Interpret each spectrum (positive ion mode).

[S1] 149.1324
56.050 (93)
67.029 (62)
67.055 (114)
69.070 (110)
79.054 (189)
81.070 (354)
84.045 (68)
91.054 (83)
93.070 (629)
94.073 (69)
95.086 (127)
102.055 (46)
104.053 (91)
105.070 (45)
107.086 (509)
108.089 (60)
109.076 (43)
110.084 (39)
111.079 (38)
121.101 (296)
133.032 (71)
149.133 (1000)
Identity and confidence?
Ion formula C11H17+; adduct and structure open. RT 5.5 min.
Peaks: 67.055 = C5H7+ (C6H10 lost); 69.070 = C5H9+ (C6H8 lost); 79.054 = C6H7+ (C5H10 lost); 81.070 = C6H9+ (C5H8 lost); 91.054 = C7H7+ (C4H10 lost); 93.070 = C7H9+ (C4H8 lost); 95.086 = C7H11+ (C4H6 lost); 105.070 = C8H9+ (C3H8 lost); 107.086 = C8H11+ (C3H6 lost); 149.133 = C11H17+ (precursor)

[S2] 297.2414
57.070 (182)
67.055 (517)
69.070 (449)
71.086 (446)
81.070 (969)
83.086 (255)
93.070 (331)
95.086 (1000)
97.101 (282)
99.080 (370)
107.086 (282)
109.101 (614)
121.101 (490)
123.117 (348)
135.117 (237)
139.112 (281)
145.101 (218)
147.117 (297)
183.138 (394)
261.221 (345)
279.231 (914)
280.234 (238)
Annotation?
Ion formula C18H33O3+; adduct and structure open. RT 5.4 min.
Peaks: 57.070 = C4H9+; 67.055 = C5H7+; 69.070 = C5H9+; 71.086 = C5H11+; 81.070 = C6H9+; 83.086 = C6H11+; 93.070 = C7H9+; 95.086 = C7H11+; 97.101 = C7H13+; 99.080 = C6H11O+ (C12H22O2 lost); 107.086 = C8H11+ (C10H22O3 lost); 109.101 = C8H13+ (C10H20O3 lost); 123.117 = C9H15+ (C9H18O3 lost); 135.117 = C10H15+ (C8H18O3 lost); 139.112 = C9H15O+ (C9H18O2 lost); 145.101 = C11H13+ (C7H20O3 lost); 147.117 = C11H15+ (C7H18O3 lost); 183.138 = C11H19O2+ (C7H14O lost); 261.221 = C18H29O+ (2 H2O lost); 279.231 = C18H31O2+ (H2O lost)

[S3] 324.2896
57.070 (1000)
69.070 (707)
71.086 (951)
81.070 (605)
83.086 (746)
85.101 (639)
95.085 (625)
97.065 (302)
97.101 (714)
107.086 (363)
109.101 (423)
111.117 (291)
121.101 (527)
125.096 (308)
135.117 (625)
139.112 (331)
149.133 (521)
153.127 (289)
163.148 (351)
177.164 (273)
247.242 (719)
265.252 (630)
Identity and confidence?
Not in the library, but it fragments like FA 18:1 amide offset by +42.0106 = +C2H2O. Ion C20H38NO2+, neutral C20H37NO2. Most simply an acetyl group added, position undetermined. The link is tentative. RT 5.5 min.
Peaks: 57.070 = C4H9+; 69.070 = C5H9+; 71.086 = C5H11+; 81.070 = C6H9+; 83.086 = C6H11+; 85.101 = C6H13+; 95.085 = C7H11+; 97.065 = C6H9O+; 97.101 = C7H13+; 107.086 = C8H11+; 109.101 = C8H13+; 111.117 = C8H15+; 125.096 = C8H13O+ (C12H25NO lost); 135.117 = C10H15+ (C10H23NO2 lost); 139.112 = C9H15O+ (C11H23NO lost); 149.133 = C11H17+ (C9H21NO2 lost); 153.127 = C10H17O+ (C10H21NO lost); 163.148 = C12H19+ (C8H19NO2 lost); 177.164 = C13H21+ (C7H17NO2 lost); 247.242 = C18H31+ (C2H7NO2 lost); 265.252 = C18H33O+ (C2H5NO lost)

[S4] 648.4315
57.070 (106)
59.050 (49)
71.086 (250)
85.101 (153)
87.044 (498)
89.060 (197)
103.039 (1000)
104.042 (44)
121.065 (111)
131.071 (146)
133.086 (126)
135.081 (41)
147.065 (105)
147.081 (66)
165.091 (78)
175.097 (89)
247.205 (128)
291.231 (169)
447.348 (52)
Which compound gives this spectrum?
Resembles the [M+NH4]+ spectrum of Nonoxynol-9 (CCCCCCCCCc1ccc(OCCOCCOCCOCCOCCOCCOCCOCCOCCO)cc1, m/z 634.4525); the precursor differs by +O -H2. Formula C33H58O11, [M+NH4]+. Reads as CH2 oxidized to a carbonyl. The link is tentative. RT 5.4 min.
Peaks: 57.070 = C4H9+; 71.086 = C5H11+; 85.101 = C6H13+; 87.044 = C4H7O2+; 89.060 = C4H9O2+; 103.039 = C4H7O3+; 121.065 = C8H9O+; 131.071 = C6H11O3+; 133.086 = C6H13O3+; 135.081 = C9H11O+; 147.065 = C6H11O4+; 147.081 = C10H11O+; 165.091 = C10H13O2+; 175.097 = C8H15O4+; 247.205 = C17H27O+; 291.231 = C19H31O2+

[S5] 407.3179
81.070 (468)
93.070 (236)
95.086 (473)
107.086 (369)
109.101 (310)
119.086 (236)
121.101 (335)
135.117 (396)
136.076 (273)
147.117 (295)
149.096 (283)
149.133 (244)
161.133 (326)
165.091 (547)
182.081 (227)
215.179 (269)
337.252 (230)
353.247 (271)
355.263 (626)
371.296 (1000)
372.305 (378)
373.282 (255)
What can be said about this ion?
Formula C25H42O4, ion [M+H]+. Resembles Methyl Deoxycholate (COC(=O)CCC(C)C1CCC2C3CCC4CC(O)CCC4(C)C3CC(O)C12C) but not peak for peak; possibly an isomer. Compound class: Steroids and steroid derivatives. RT 5.5 min.
Peaks: 81.070 = C6H9+; 93.070 = C7H9+; 95.086 = C7H11+; 107.086 = C8H11+; 109.101 = C8H13+; 119.086 = C9H11+; 135.117 = C10H15+; 147.117 = C11H15+; 149.096 = C10H13O+; 149.133 = C11H17+; 161.133 = C12H17+; 215.179 = C16H23+ (C9H20O4 lost); 371.296 = C25H39O2+ (2 H2O lost)

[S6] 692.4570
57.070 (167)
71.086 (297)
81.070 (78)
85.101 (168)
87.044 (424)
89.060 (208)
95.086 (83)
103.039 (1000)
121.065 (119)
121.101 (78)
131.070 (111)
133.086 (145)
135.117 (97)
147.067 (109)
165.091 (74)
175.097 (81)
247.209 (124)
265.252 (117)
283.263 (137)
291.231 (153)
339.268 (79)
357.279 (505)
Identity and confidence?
Likely formula C35H62O12 ([M+NH4]+, ion C35H66NO12+). RT 5.4 min.
Possible structures for C35H62O12 [M+NH4]+ (probability): CCCCCCCCCc1ccc(OCCOCCOCCOCCOCCOCCOCCOCCOCCOCC(=O)O)cc1 (0.48); CCC(C)CCC(CC)c1ccc(OCCOCCOCCOCCOCCOCCOCCOCCOCCOCC(=O)O)cc1 (0.07); something else (0.45)
Peaks: 57.070 = C4H9+; 71.086 = C5H11+; 81.070 = C6H9+; 85.101 = C6H13+; 87.044 = C4H7O2+; 89.060 = C4H9O2+; 95.086 = C7H11+; 103.039 = C4H7O3+; 121.065 = C8H9O+; 131.070 = C6H11O3+; 133.086 = C6H13O3+; 135.117 = C10H15+; 165.091 = C10H13O2+; 175.097 = C8H15O4+; 265.252 = C18H33O+; 283.263 = C18H35O2+; 291.231 = C19H31O2+; 339.268 = C24H35O+; 357.279 = C24H37O2+

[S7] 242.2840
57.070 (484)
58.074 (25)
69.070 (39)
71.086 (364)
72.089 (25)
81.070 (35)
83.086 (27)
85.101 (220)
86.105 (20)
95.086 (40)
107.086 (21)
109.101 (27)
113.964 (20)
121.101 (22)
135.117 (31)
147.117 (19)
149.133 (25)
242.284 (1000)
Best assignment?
Ion formula C16H36N+; adduct and structure open. Likely class: Organonitrogen compounds. RT 5.4 min.
Peaks: 57.070 = C4H9+ (C12H27N lost); 69.070 = C5H9+ (C11H27N lost); 71.086 = C5H11+ (C11H25N lost); 83.086 = C6H11+ (C10H25N lost); 85.101 = C6H13+ (C10H23N lost); 242.284 = C16H36N+ (precursor)

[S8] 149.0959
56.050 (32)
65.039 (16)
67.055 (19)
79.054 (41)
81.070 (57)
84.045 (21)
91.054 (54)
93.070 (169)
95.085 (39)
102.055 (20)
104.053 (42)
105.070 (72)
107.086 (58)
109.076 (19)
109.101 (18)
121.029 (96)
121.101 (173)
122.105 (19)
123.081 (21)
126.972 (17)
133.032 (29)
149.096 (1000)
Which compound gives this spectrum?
Ion formula C10H13O+; adduct and structure open. RT 5.4 min.
Possible structures for C10H14O2 [M+H-H2O]+ (probability): Perillic acid, C=C(C)C1CC=C(C(=O)O)CC1 (0.46); something else (0.54)
Peaks: 65.039 = C5H5+ (C5H8O lost); 67.055 = C5H7+ (C5H6O lost); 79.054 = C6H7+ (C4H6O lost); 81.070 = C6H9+ (C4H4O lost); 91.054 = C7H7+ (C3H6O lost); 93.070 = C7H9+ (C3H4O lost); 95.085 = C7H11+ (C3H2O lost); 105.070 = C8H9+ (C2H4O lost); 107.086 = C8H11+ (C2H2O lost); 123.081 = C8H11O+ (C2H2 lost); 149.096 = C10H13O+ (precursor)

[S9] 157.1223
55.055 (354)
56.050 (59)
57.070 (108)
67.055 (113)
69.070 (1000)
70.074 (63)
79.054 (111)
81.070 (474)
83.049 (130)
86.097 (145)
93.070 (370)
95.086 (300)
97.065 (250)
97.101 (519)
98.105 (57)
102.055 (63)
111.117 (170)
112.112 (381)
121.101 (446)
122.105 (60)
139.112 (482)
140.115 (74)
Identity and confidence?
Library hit: 4S-Hydroxy-2E-nonenal; C9H16O2; [M+H]+; CCCCCC(O)C=CC=O. Compound class: Lipids and lipid-like molecules > Fatty Acyls. RT 5.5 min.
Peaks: 55.055 = C4H7+ (C5H10O2 lost); 57.070 = C4H9+ from *CCCC; 67.055 = C5H7+ (C4H10O2 lost); 69.070 = C5H9+ (C4H8O2 lost); 79.054 = C6H7+ (C3H10O2 lost); 81.070 = C6H9+ (C3H8O2 lost); 83.049 = C5H7O+ (C4H10O lost); 93.070 = C7H9+ (C2H8O2 lost); 95.086 = C7H11+ (C2H6O2 lost); 97.065 = C6H9O+ (C3H8O lost); 97.101 = C7H13+ (C2H4O2 lost); 111.117 = C8H15+ (CH2O2 lost); 139.112 = C9H15O+ (H2O lost)

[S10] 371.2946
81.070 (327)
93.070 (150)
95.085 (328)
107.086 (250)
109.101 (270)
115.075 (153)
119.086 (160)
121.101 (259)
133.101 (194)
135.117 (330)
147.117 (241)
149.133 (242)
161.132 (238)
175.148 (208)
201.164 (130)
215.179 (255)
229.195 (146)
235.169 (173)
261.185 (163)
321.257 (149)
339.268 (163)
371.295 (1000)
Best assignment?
Ion formula C25H39O2+; adduct and structure open. Likely class: Steroids and steroid derivatives. RT 5.4 min.
Peaks: 81.070 = C6H9+; 93.070 = C7H9+; 95.085 = C7H11+; 107.086 = C8H11+; 109.101 = C8H13+; 115.075 = C6H11O2+; 119.086 = C9H11+; 133.101 = C10H13+; 135.117 = C10H15+; 147.117 = C11H15+; 149.133 = C11H17+; 161.132 = C12H17+; 175.148 = C13H19+ (C12H20O2 lost); 201.164 = C15H21+ (C10H18O2 lost); 215.179 = C16H23+ (C9H16O2 lost); 229.195 = C17H25+ (C8H14O2 lost); 235.169 = C15H23O2+ (C10H16 lost); 261.185 = C17H25O2+ (C8H14 lost); 321.257 = C24H33+ (CH6O2 lost); 339.268 = C24H35O+ (CH4O lost); 371.295 = C25H39O2+ (precursor)

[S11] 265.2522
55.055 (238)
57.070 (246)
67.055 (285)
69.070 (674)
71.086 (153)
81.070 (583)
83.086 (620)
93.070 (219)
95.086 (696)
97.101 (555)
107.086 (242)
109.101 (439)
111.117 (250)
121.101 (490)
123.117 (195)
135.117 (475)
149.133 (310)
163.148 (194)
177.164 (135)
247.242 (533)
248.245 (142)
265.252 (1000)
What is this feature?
Ion formula C18H33O+; adduct and structure open. Likely class: Fatty Acyls. RT 5.5 min.
Peaks: 55.055 = C4H7+; 57.070 = C4H9+; 67.055 = C5H7+ (C13H26O lost); 69.070 = C5H9+ (C13H24O lost); 71.086 = C5H11+ (C13H22O lost); 81.070 = C6H9+ (C12H24O lost); 83.086 = C6H11+ (C12H22O lost); 93.070 = C7H9+ (C11H24O lost); 95.086 = C7H11+ (C11H22O lost); 97.101 = C7H13+ (C11H20O lost); 107.086 = C8H11+ (C10H22O lost); 109.101 = C8H13+ (C10H20O lost); 111.117 = C8H15+ (C10H18O lost); 123.117 = C9H15+ (C9H18O lost); 135.117 = C10H15+ (C8H18O lost); 149.133 = C11H17+ (C7H16O lost); 163.148 = C12H19+ (C6H14O lost); 177.164 = C13H21+ (C5H12O lost); 247.242 = C18H31+ (H2O lost); 265.252 = C18H33O+ (precursor)

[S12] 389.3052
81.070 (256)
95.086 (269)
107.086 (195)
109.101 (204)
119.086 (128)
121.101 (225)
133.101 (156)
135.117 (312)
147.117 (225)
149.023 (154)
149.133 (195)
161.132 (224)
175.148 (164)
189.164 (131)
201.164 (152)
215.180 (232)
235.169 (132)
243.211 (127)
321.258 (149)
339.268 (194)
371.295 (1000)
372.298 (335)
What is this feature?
Ion formula C25H41O3+; adduct and structure open. Likely class: Steroids and steroid derivatives. RT 5.4 min.
Possible structures for C25H42O4 [M+H-H2O]+ (probability): Methyl Deoxycholate, COC(=O)CCC(C)C1CCC2C3CCC4CC(O)CCC4(C)C3CC(O)C12C (0.23); COC1CCC2(C)C(CCC3C2CC(O)C2(C)C(C(C)CCC(=O)O)CCC32)C1 (0.03); something else (0.74)
Peaks: 81.070 = C6H9+; 95.086 = C7H11+; 107.086 = C8H11+; 109.101 = C8H13+; 119.086 = C9H11+; 133.101 = C10H13+; 135.117 = C10H15+; 147.117 = C11H15+; 149.023 = C8H5O3+; 149.133 = C11H17+; 161.132 = C12H17+; 175.148 = C13H19+; 189.164 = C14H21+; 201.164 = C15H21+ (C10H20O3 lost); 215.180 = C16H23+ (C9H18O3 lost); 235.169 = C15H23O2+ (C10H18O lost); 243.211 = C18H27+ (C7H14O3 lost); 321.258 = C24H33+ (CH8O3 lost); 339.268 = C24H35O+ (CH6O2 lost); 371.295 = C25H39O2+ (H2O lost)

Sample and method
Source: Mus musculus
Acquired on: Q-Exactive
Preparation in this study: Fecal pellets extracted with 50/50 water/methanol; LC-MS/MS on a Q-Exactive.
Cage: 3
Setting: On counter
Extract: 50/50 water/methanol
Latitude and longitude as deposited: 32.84 N, 117.26 W
Medium: high-fat diet
Genotype: LDLR knockout
Dose: 8 weeks
Time: collection 11
Treatment: room air control
Material: feces
Title: Mouse Fecal Metabolites
